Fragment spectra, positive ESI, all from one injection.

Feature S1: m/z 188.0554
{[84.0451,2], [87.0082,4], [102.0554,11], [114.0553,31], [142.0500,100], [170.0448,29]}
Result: Ion formula C7H10NO5+; adduct and structure open. Class: Carboxylic acids and derivatives. Eluted at 5.2 min.
Assigned peaks: m/z 170.0448 C7H8NO4+ (H2O lost); m/z 142.0500 C6H8NO3+ (CH2O2 lost); m/z 114.0553 C5H8NO2+ (C2H2O3 lost); m/z 102.0554 C4H8NO2+ (C3H2O3 lost)
Structure candidates for C7H9NO5 [M+H]+, most likely first: 11% Macpca, O=C(O)CC(=O)NC1(C(=O)O)CC1; 89% other

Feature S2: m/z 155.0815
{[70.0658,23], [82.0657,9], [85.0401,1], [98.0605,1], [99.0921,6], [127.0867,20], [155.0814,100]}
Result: Cyclo-prolylglycine, O=C1NCC(=O)N2CCCC12 or a close isomer (C7H10N2O2, [M+H]+). Class: Carboxylic acids and derivatives. Eluted at 5.3 min.
Assigned peaks: m/z 155.0814 C7H11N2O2+ precursor; m/z 127.0867 C6H11N2O+ (CO lost); m/z 99.0921 C5H11N2+ (C2O2 lost); m/z 98.0605 C5H8NO+ (C2H3NO lost); m/z 85.0401 C3H5N2O+ (C4H6O lost); m/z 82.0657 C5H8N+ (C2H3NO2 lost); m/z 70.0658 C4H8N+ (C3H3NO2 lost)
Structure candidates for C7H10N2O2 [M+H]+, most likely first: 92% Cyclo-prolylglycine, O=C1NCC(=O)N2CCCC12; 8% other

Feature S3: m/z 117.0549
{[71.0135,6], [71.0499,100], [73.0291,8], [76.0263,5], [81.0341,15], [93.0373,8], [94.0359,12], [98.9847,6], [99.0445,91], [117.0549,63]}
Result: Ion formula C5H9O3+; adduct and structure open. Possibly formed in the source. Eluted at 5.4 min.
Assigned peaks: m/z 117.0549 C5H9O3+ precursor; m/z 99.0445 C5H7O2+ (H2O lost); m/z 81.0341 C5H5O+ (2 H2O lost); m/z 73.0291 C3H5O2+ (C2H4O lost); m/z 71.0499 C4H7O+ (CH2O2 lost); m/z 71.0135 C3H3O2+ (C2H6O lost)

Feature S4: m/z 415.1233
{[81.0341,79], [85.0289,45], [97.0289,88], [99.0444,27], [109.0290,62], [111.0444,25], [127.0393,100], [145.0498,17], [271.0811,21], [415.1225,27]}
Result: Tentative composition C18H23O11+. Eluted at 5.5 min.
Assigned peaks: m/z 415.1225 C18H23O11+ precursor; m/z 271.0811 C12H15O7+ (C6H8O4 lost); m/z 145.0498 C6H9O4+; m/z 127.0393 C6H7O3+; m/z 111.0444 C6H7O2+; m/z 109.0290 C6H5O2+; m/z 99.0444 C5H7O2+; m/z 97.0289 C5H5O2+; m/z 85.0289 C4H5O2+; m/z 81.0341 C5H5O+

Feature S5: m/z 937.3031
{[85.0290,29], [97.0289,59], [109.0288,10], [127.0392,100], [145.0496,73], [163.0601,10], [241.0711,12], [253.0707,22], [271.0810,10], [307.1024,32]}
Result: Ion formula C36H57O28+; adduct and structure open. Eluted at 5.6 min.
Assigned peaks: m/z 253.0707 C12H13O6+; m/z 241.0711 C11H13O6+; m/z 163.0601 C6H11O5+; m/z 145.0496 C6H9O4+; m/z 127.0392 C6H7O3+; m/z 109.0288 C6H5O2+; m/z 97.0289 C5H5O2+; m/z 85.0290 C4H5O2+

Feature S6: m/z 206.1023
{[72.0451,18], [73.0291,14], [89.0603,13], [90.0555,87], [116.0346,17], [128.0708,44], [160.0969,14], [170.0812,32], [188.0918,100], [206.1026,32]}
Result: Likely formula C8H15NO5 ([M+H]+, ion C8H16NO5+). Class: Carboxylic acids and derivatives. Eluted at 5.7 min.
Assigned peaks: m/z 206.1026 C8H16NO5+ precursor; m/z 188.0918 C8H14NO4+ (H2O lost); m/z 170.0812 C8H12NO3+ (2 H2O lost); m/z 160.0969 C7H14NO3+ (CH2O2 lost); m/z 128.0708 C6H10NO2+ (C2H6O3 lost); m/z 116.0346 C4H6NO3+ (C4H10O2 lost); m/z 90.0555 C3H8NO2+ (C5H8O3 lost); m/z 89.0603 C4H9O2+ (C4H7NO3 lost); m/z 73.0291 C3H5O2+ (C5H11NO3 lost); m/z 72.0451 C3H6NO+ (C5H10O4 lost)
Structure candidates for C8H15NO5 [M+H]+, most likely first: 6% 3-[(2,3-dihydroxy-3-methylbutanoyl)amino]propanoic acid, CC(C)(O)C(O)C(=O)NCCC(=O)O; 5% 3-[(2,4-dihydroxy-3-methylbutanoyl)amino]propanoic acid, CC(CO)C(O)C(=O)NCCC(=O)O; 89% other

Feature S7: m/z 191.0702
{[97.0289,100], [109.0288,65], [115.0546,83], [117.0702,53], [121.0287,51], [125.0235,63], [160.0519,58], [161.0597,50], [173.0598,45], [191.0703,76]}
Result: Ion formula C11H11O3+; adduct and structure open. Eluted at 5.8 min.
Assigned peaks: m/z 191.0703 C11H11O3+ precursor; m/z 173.0598 C11H9O2+ (H2O lost); m/z 161.0597 C10H9O2+ (CH2O lost); m/z 160.0519 C10H8O2+•; m/z 125.0235 C6H5O3+ (C5H6 lost); m/z 121.0287 C7H5O2+ (C4H6O lost); m/z 117.0702 C9H9+ (C2H2O3 lost); m/z 115.0546 C9H7+ (C2H4O3 lost); m/z 109.0288 C6H5O2+ (C5H6O lost); m/z 97.0289 C5H5O2+ (C6H6O lost)

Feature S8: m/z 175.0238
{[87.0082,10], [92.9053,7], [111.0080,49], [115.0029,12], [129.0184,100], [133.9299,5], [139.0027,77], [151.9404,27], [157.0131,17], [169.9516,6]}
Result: Ion formula C6H7O6+; adduct and structure open. Eluted at 5.8 min.
Assigned peaks: m/z 157.0131 C6H5O5+ (H2O lost); m/z 129.0184 C5H5O4+ (CH2O2 lost); m/z 115.0029 C4H3O4+ (C2H4O2 lost); m/z 111.0080 C5H3O3+ (CH2O2 + H2O lost); m/z 87.0082 C3H3O3+ (C3H4O3 lost)
Structure candidates, most likely first: 33% Citric acid, O=C(O)CC(O)(CC(=O)O)C(=O)O as [M+H-H2O]+; 8% Aconitic acid, O=C(O)C=C(CC(=O)O)C(=O)O as [M+H]+; 59% other

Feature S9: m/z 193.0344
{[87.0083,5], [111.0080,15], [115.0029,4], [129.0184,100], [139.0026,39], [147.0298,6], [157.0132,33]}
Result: [M+H]+ of Citric acid (C6H8O7); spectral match. O=C(O)CC(O)(CC(=O)O)C(=O)O. Eluted at 5.8 min.
Assigned peaks: m/z 157.0132 C6H5O5+ (2 H2O lost); m/z 147.0298 C5H7O5+ (CH2O2 lost); m/z 129.0184 C5H5O4+ (CH2O2 + H2O lost); m/z 115.0029 C4H3O4+ (C2H6O3 lost); m/z 111.0080 C5H3O3+ (CH6O4 lost)

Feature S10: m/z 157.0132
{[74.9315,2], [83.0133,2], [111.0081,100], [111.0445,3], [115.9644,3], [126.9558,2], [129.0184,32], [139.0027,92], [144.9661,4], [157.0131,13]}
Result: Ion formula C6H5O5+; adduct and structure open. Possibly formed in the source. Eluted at 5.9 min.
Assigned peaks: m/z 157.0131 C6H5O5+ precursor; m/z 129.0184 C5H5O4+ (CO lost); m/z 111.0081 C5H3O3+ (CH2O2 lost)

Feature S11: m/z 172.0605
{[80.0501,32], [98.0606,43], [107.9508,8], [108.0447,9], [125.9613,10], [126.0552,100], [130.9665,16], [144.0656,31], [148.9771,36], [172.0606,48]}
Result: Ion formula C7H10NO4+; adduct and structure open. Eluted at 5.9 min.
Assigned peaks: m/z 172.0606 C7H10NO4+ precursor; m/z 144.0656 C6H10NO3+ (CO lost); m/z 126.0552 C6H8NO2+ (CH2O2 lost); m/z 108.0447 C6H6NO+ (CH2O2 + H2O lost); m/z 98.0606 C5H8NO+ (C2H2O3 lost); m/z 80.0501 C5H6N+ (C2H4O4 lost)

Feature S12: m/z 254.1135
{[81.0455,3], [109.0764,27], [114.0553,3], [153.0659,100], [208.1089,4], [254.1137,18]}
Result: Likely formula C11H15N3O4 ([M+H]+, ion C11H16N3O4+). Class: Carboxylic acids and derivatives. Eluted at 6.0 min.
Assigned peaks: m/z 254.1137 C11H16N3O4+ precursor; m/z 153.0659 C7H9N2O2+ (C4H7NO2 lost); m/z 109.0764 C6H9N2+ (C5H7NO4 lost)

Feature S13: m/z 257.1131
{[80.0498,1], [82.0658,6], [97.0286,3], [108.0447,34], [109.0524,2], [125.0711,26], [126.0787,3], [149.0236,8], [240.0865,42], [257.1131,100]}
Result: Likely formula C11H16N2O5 ([M+H]+, ion C11H17N2O5+). Eluted at 6.1 min.
Assigned peaks: m/z 257.1131 C11H17N2O5+ precursor; m/z 240.0865 C11H14NO5+ (NH3 lost); m/z 149.0236 C8H5O3+ (C3H12N2O2 lost); m/z 125.0711 C6H9N2O+ (C5H8O4 lost); m/z 108.0447 C6H6NO+ (C5H11NO4 lost); m/z 97.0286 C5H5O2+ (C6H12N2O3 lost); m/z 82.0658 C5H8N+ (C6H9NO5 lost)
Structure candidates for C11H16N2O5 [M+H]+, most likely first: 35% 1-(beta-Ribofuranosyl)-1,4-dihydronicotinamide, NC(=O)C1=CN(C2OC(CO)C(O)C2O)C=CC1; 3% NC(=O)C1=CN(C2(O)COC(CO)C2O)C=CC1; 62% other

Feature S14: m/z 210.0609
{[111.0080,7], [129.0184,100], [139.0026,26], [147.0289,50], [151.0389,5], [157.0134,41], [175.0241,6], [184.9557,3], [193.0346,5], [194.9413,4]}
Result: C6H8O7, seen as [M+NH4]+. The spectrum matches Citric acid, O=C(O)CC(O)(CC(=O)O)C(=O)O (MSI level 2). Compound class: Organic acids and derivatives > Carboxylic acids and derivatives. Eluted at 6.1 min.
Assigned peaks: m/z 193.0346 C6H9O7+ (NH3 lost); m/z 175.0241 C6H7O6+ (H2O + NH3 lost); m/z 157.0134 C6H5O5+ (2 H2O + NH3 lost); m/z 147.0289 C5H7O5+ (CH5NO2 lost); m/z 129.0184 C5H5O4+ (CH7NO3 lost); m/z 111.0080 C5H3O3+ (CH9NO4 lost)

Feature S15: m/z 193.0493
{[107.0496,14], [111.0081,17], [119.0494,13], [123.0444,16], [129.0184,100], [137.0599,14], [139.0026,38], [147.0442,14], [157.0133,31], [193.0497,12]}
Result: Ion formula C10H9O4+; adduct and structure open. Eluted at 6.2 min.
Assigned peaks: m/z 193.0497 C10H9O4+ precursor; m/z 147.0442 C9H7O2+ (CH2O2 lost); m/z 137.0599 C8H9O2+ (C2O2 lost); m/z 129.0184 C5H5O4+ (C5H4 lost); m/z 123.0444 C7H7O2+ (C3H2O2 lost); m/z 119.0494 C8H7O+ (C2H2O3 lost); m/z 111.0081 C5H3O3+ (C5H6O lost); m/z 107.0496 C7H7O+ (C3H2O3 lost)

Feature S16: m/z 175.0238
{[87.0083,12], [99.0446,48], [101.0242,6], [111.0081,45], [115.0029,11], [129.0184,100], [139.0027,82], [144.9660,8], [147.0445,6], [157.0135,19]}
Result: Ion formula C6H7O6+; adduct and structure open. Eluted at 6.2 min.
Assigned peaks: m/z 157.0135 C6H5O5+ (H2O lost); m/z 129.0184 C5H5O4+ (CH2O2 lost); m/z 115.0029 C4H3O4+ (C2H4O2 lost); m/z 111.0081 C5H3O3+ (CH2O2 + H2O lost); m/z 101.0242 C4H5O3+ (C2H2O3 lost); m/z 87.0083 C3H3O3+ (C3H4O3 lost)

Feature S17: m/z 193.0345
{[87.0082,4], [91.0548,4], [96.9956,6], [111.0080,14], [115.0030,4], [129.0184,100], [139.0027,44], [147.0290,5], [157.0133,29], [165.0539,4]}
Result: [M+H]+ of Citric acid (C6H8O7); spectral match. C(O)(CC(=O)O)(CC(=O)O)C(=O)O. (Organic acids and derivatives > Carboxylic acids and derivatives). Eluted at 6.3 min.
Assigned peaks: m/z 157.0133 C6H5O5+ (2 H2O lost); m/z 147.0290 C5H7O5+ (CH2O2 lost); m/z 129.0184 C5H5O4+ (CH2O2 + H2O lost); m/z 115.0030 C4H3O4+ (C2H6O3 lost); m/z 111.0080 C5H3O3+ (CH6O4 lost)

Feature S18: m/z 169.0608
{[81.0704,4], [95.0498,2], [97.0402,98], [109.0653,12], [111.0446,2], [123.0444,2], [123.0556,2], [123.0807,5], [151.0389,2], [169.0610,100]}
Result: Likely formula C7H8N2O3 ([M+H]+, ion C7H9N2O3+). Eluted at 6.3 min.
Assigned peaks: m/z 169.0610 C7H9N2O3+ precursor; m/z 97.0402 C4H5N2O+ (C3H4O2 lost); m/z 81.0704 C6H9+ (CN2O3 lost)

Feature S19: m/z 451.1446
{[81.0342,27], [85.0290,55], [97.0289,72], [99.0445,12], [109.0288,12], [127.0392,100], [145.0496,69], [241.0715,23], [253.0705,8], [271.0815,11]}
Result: Ion formula C18H27O13+; adduct and structure open. Eluted at 6.7 min.
Assigned peaks: m/z 271.0815 C12H15O7+ (C6H12O6 lost); m/z 241.0715 C11H13O6+; m/z 145.0496 C6H9O4+; m/z 127.0392 C6H7O3+; m/z 109.0288 C6H5O2+; m/z 99.0445 C5H7O2+; m/z 97.0289 C5H5O2+; m/z 85.0290 C4H5O2+; m/z 81.0342 C5H5O+

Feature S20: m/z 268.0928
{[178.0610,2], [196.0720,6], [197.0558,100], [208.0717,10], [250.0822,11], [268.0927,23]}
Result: Tentative composition C11H14N3O5+. Eluted at 6.7 min.
Assigned peaks: m/z 268.0927 C11H14N3O5+ precursor; m/z 250.0822 C11H12N3O4+ (H2O lost); m/z 208.0717 C9H10N3O3+ (C2H4O2 lost); m/z 197.0558 C8H9N2O4+ (C3H5NO lost); m/z 196.0720 C8H10N3O3+ (C3H4O2 lost)

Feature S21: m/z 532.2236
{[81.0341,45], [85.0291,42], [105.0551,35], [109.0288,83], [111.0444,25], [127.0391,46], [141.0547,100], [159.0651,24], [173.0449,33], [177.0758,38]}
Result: Likely formula C20H34O15 ([M+NH4]+, ion C20H38NO15+). Eluted at 6.8 min.
Assigned peaks: m/z 177.0758 C7H13O5+; m/z 173.0449 C7H9O5+; m/z 159.0651 C7H11O4+; m/z 141.0547 C7H9O3+; m/z 127.0391 C6H7O3+; m/z 111.0444 C6H7O2+; m/z 109.0288 C6H5O2+; m/z 105.0551 C4H9O3+; m/z 85.0291 C4H5O2+; m/z 81.0341 C5H5O+

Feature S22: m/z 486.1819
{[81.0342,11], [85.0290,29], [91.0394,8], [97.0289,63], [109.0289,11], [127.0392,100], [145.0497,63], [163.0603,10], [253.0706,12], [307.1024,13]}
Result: Likely formula C18H28O14 ([M+NH4]+, ion C18H32NO14+). Eluted at 6.8 min.
Assigned peaks: m/z 307.1024 C12H19O9+ (C6H13NO5 lost); m/z 253.0706 C12H13O6+; m/z 163.0603 C6H11O5+; m/z 145.0497 C6H9O4+; m/z 127.0392 C6H7O3+; m/z 109.0289 C6H5O2+; m/z 97.0289 C5H5O2+; m/z 91.0394 C3H7O3+; m/z 85.0290 C4H5O2+; m/z 81.0342 C5H5O+

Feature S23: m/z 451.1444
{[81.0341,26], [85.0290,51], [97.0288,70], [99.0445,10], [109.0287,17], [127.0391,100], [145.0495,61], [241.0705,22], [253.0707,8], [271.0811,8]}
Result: Ion formula C18H27O13+; adduct and structure open. Eluted at 7.2 min.
Assigned peaks: m/z 253.0707 C12H13O6+ (C6H14O7 lost); m/z 145.0495 C6H9O4+; m/z 127.0391 C6H7O3+; m/z 109.0287 C6H5O2+; m/z 99.0445 C5H7O2+; m/z 97.0288 C5H5O2+; m/z 85.0290 C4H5O2+; m/z 81.0341 C5H5O+

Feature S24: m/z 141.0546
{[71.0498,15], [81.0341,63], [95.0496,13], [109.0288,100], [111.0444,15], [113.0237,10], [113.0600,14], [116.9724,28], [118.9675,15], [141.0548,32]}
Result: Ion formula C7H9O3+; adduct and structure open. Possibly formed in the source. Eluted at 7.3 min.
Assigned peaks: m/z 141.0548 C7H9O3+ precursor; m/z 113.0600 C6H9O2+ (CO lost); m/z 113.0237 C5H5O3+ (C2H4 lost); m/z 111.0444 C6H7O2+ (CH2O lost); m/z 109.0288 C6H5O2+ (CH4O lost); m/z 95.0496 C6H7O+ (CH2O2 lost); m/z 81.0341 C5H5O+ (C2H4O2 lost); m/z 71.0498 C4H7O+ (C3H2O2 lost)

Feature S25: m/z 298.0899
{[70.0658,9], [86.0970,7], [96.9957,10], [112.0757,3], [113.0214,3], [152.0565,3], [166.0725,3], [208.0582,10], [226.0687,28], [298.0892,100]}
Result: Ion formula C11H17NNaO7+; adduct and structure open. This ion alone may not settle the call. Eluted at 7.4 min.
Assigned peaks: m/z 298.0892 C11H17NNaO7+ precursor; m/z 226.0687 C8H13NNaO5+ (C3H4O2 lost); m/z 208.0582 C8H11NNaO4+ (C3H6O3 lost); m/z 166.0725 C5H12NO5+ (C6H5NaO2 lost); m/z 152.0565 C4H10NO5+ (C7H7NaO2 lost); m/z 113.0214 C3H6NaO3+ (C8H11NO4 lost); m/z 112.0757 C6H10NO+ (C5H7NaO6 lost); m/z 86.0970 C5H12N+; m/z 70.0658 C4H8N+

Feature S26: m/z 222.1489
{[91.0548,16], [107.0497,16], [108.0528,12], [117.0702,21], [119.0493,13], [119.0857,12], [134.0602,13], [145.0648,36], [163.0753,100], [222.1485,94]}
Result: Ion formula C13H20NO2+; adduct and structure open. Eluted at 7.4 min.
Assigned peaks: m/z 222.1485 C13H20NO2+ precursor; m/z 163.0753 C10H11O2+ (C3H9N lost); m/z 145.0648 C10H9O+ (C3H11NO lost); m/z 134.0602 C8H8NO+ (C5H12O lost); m/z 119.0857 C9H11+ (C4H9NO2 lost); m/z 119.0493 C8H7O+ (C5H13NO lost); m/z 117.0702 C9H9+ (C4H11NO2 lost); m/z 107.0497 C7H7O+ (C6H13NO lost); m/z 91.0548 C7H7+ (C6H13NO2 lost)

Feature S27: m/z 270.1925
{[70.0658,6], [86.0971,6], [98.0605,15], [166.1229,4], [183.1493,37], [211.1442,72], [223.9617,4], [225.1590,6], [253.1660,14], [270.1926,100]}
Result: Likely formula C12H23N5O2 ([M+H]+, ion C12H24N5O2+). Class: Carboxylic acids and derivatives. Eluted at 7.5 min.
Assigned peaks: m/z 270.1926 C12H24N5O2+ precursor; m/z 253.1660 C12H21N4O2+ (NH3 lost); m/z 211.1442 C11H19N2O2+ (CH5N3 lost); m/z 183.1493 C10H19N2O+ (C2H5N3O lost); m/z 166.1229 C10H16NO+ (C2H8N4O lost); m/z 98.0605 C5H8NO+ (C7H16N4O lost); m/z 86.0971 C5H12N+ (C7H12N4O2 lost); m/z 70.0658 C4H8N+
Structure candidates for C12H23N5O2 [M+H]+, most likely first: 44% cyclo(L-Leu-Arg), CC(C)CC1NC(=O)C(CCCNC(=N)N)NC1=O; 7% CCC(C)C1NC(=O)C(CCCNC(=N)N)NC1=O (in silico); 49% other

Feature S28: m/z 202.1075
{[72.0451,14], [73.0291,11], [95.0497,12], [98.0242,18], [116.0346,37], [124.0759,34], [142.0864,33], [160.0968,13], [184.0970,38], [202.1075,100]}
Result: Ion formula C9H16NO4+; adduct and structure open. Class: Organooxygen compounds. Eluted at 7.5 min.
Assigned peaks: m/z 202.1075 C9H16NO4+ precursor; m/z 184.0970 C9H14NO3+ (H2O lost); m/z 160.0968 C7H14NO3+ (C2H2O lost); m/z 142.0864 C7H12NO2+ (C2H4O2 lost); m/z 124.0759 C7H10NO+ (C2H6O3 lost); m/z 116.0346 C4H6NO3+ (C5H10O lost); m/z 98.0242 C4H4NO2+ (C5H12O2 lost); m/z 95.0497 C6H7O+ (C3H9NO3 lost); m/z 73.0291 C3H5O2+ (C6H11NO2 lost); m/z 72.0451 C3H6NO+ (C6H10O3 lost)

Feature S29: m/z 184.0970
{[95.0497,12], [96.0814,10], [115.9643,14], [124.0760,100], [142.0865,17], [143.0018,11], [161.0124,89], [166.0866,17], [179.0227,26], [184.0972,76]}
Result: Ion formula C9H14NO3+; adduct and structure open. Eluted at 7.5 min.
Assigned peaks: m/z 184.0972 C9H14NO3+ precursor; m/z 166.0866 C9H12NO2+ (H2O lost); m/z 142.0865 C7H12NO2+ (C2H2O lost); m/z 124.0760 C7H10NO+ (C2H4O2 lost); m/z 96.0814 C6H10N+ (C3H4O3 lost); m/z 95.0497 C6H7O+ (C3H7NO2 lost)

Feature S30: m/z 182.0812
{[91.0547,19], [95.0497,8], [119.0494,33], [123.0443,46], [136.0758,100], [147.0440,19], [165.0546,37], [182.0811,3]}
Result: Ion formula C9H12NO3+; adduct and structure open. Class: Carboxylic acids and derivatives. Eluted at 7.6 min.
Assigned peaks: m/z 182.0811 C9H12NO3+ precursor; m/z 165.0546 C9H9O3+ (NH3 lost); m/z 147.0440 C9H7O2+ (H2O + NH3 lost); m/z 136.0758 C8H10NO+ (CH2O2 lost); m/z 123.0443 C7H7O2+ (C2H5NO lost); m/z 119.0494 C8H7O+ (CH5NO2 lost); m/z 95.0497 C6H7O+ (C3H5NO2 lost); m/z 91.0547 C7H7+ (C2H5NO3 lost)

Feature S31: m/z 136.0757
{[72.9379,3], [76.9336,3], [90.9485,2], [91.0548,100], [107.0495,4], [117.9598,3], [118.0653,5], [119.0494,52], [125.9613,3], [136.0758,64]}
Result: Ion formula C8H10NO+; adduct and structure open. Possibly formed in the source. Eluted at 7.7 min.
Assigned peaks: m/z 136.0758 C8H10NO+ precursor; m/z 119.0494 C8H7O+ (NH3 lost); m/z 118.0653 C8H8N+ (H2O lost); m/z 91.0548 C7H7+ (CH3NO lost)

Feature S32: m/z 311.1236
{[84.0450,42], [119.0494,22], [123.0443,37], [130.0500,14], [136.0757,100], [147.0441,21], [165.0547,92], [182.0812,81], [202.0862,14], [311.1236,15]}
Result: Neutral formula C14H18N2O6 ([M+H]+); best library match Glutamyltyrosine, SMILES NC(CCC(=O)NC(Cc1ccc(O)cc1)C(=O)O)C(=O)O. Eluted at 7.7 min.
Assigned peaks: m/z 311.1236 C14H19N2O6+ precursor; m/z 202.0862 C12H12NO2+ (C2H7NO4 lost); m/z 182.0812 C9H12NO3+ from *NC(Cc1ccc(O)cc1)C(=O)O; m/z 165.0547 C9H9O3+ from *C(Cc1ccc(O)cc1)C(=O)O; m/z 147.0441 C9H7O2+ (C5H12N2O4 lost); m/z 136.0757 C8H10NO+ tyrosine immonium; m/z 130.0500 C5H8NO3+ from *C(=O)CCC(N)C(=O)O; m/z 123.0443 C7H7O2+ (C7H12N2O4 lost); m/z 119.0494 C8H7O+ (C6H12N2O5 lost); m/z 84.0450 C4H6NO+

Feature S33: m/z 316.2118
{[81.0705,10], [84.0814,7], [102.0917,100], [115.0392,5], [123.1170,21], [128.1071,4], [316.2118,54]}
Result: Likely formula C16H29NO5 ([M+H]+, ion C16H30NO5+). Eluted at 7.7 min.
Assigned peaks: m/z 316.2118 C16H30NO5+ precursor; m/z 123.1170 C9H15+ (C7H15NO5 lost); m/z 115.0392 C5H7O3+; m/z 102.0917 C5H12NO+; m/z 84.0814 C5H10N+; m/z 81.0705 C6H9+
Structure candidates for C16H29NO5 [M+H]+, most likely first: 11% COC(=O)CCC(=O)OCCN1C(C)(C)CC(O)CC1(C)C; 3% CC1(C)CC(OC(=O)CCCC(=O)O)CC(C)(C)N1CCO (in silico); 3% COC(=O)CCC(=O)OC1CC(C)(C)N(CCO)C(C)(C)C1 (in silico); 83% other

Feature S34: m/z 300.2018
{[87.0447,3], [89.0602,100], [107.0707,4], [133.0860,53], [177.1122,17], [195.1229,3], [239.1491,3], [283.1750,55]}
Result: C12H26O7, seen as [M+NH4]+; assigned to Hexaethylene glycol, OCCOCCOCCOCCOCCOCCO. Class: Organooxygen compounds. Eluted at 7.9 min.
Assigned peaks: m/z 133.0860 C6H13O3+ from *CCOCCOCCO; m/z 107.0707 C4H11O3+ from *OCCOCCO; m/z 89.0602 C4H9O2+ from *CCOCCO
Structure candidates for C12H26O7 [M+NH4]+, most likely first: 95% Hexaethylene glycol, OCCOCCOCCOCCOCCOCCO; 5% other

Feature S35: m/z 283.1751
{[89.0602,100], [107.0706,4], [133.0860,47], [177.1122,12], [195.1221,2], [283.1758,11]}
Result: [M+H]+ of Hexaethylene glycol (C12H26O7); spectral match. OCCOCCOCCOCCOCCOCCO Co-elutes with S34, which gives this ion as a fragment: possibly formed in the source. Eluted at 7.9 min.
Assigned peaks: m/z 283.1758 C12H27O7+ precursor; m/z 177.1122 C8H17O4+ from *CCOCCOCCOCCO; m/z 133.0860 C6H13O3+ from *CCOCCOCCO; m/z 89.0602 C4H9O2+ from *CCOCCO

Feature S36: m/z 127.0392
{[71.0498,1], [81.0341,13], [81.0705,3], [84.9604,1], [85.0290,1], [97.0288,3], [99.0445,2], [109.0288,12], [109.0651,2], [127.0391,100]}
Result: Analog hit: 3,4-dihydroxyphenylglycol | OCC(O)c1ccc(O)c(O)c1 | [M+H-H2O]+ | delta -26.0157 | -C2H2. Ion formula C6H7O3+. Treat the relationship as a lead only. Eluted at 7.9 min.
Assigned peaks: m/z 127.0391 C6H7O3+ precursor; m/z 109.0288 C6H5O2+ (H2O lost); m/z 99.0445 C5H7O2+ (CO lost); m/z 97.0288 C5H5O2+ (CH2O lost); m/z 85.0290 C4H5O2+ (C2H2O lost); m/z 81.0341 C5H5O+ (CH2O2 lost); m/z 71.0498 C4H7O+ (C2O2 lost)

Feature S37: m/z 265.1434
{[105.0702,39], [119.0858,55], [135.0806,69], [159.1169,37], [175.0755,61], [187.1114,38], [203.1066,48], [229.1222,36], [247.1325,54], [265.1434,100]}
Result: Ion formula C15H21O4+; adduct and structure open. Eluted at 8.0 min.
Assigned peaks: m/z 265.1434 C15H21O4+ precursor; m/z 229.1222 C15H17O2+ (2 H2O lost); m/z 203.1066 C13H15O2+ (C2H6O2 lost); m/z 187.1114 C13H15O+ (C2H6O3 lost); m/z 175.0755 C11H11O2+ (C4H10O2 lost); m/z 159.1169 C12H15+ (C3H6O4 lost); m/z 135.0806 C9H11O+ (C6H10O3 lost); m/z 119.0858 C9H11+ (C6H10O4 lost); m/z 105.0702 C8H9+ (C7H12O4 lost)

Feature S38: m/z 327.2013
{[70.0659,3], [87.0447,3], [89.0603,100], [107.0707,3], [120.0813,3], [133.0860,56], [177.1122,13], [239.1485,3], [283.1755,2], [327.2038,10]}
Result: Ion formula C14H31O8+; adduct and structure open. Class: Organooxygen compounds. Eluted at 8.0 min.
Assigned peaks: m/z 327.2038 C14H31O8+ precursor; m/z 177.1122 C8H17O4+ (C6H14O4 lost); m/z 133.0860 C6H13O3+ (C8H18O5 lost); m/z 89.0603 C4H9O2+

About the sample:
Study organism: Streptomyces
MS platform: Q Exactive
Study: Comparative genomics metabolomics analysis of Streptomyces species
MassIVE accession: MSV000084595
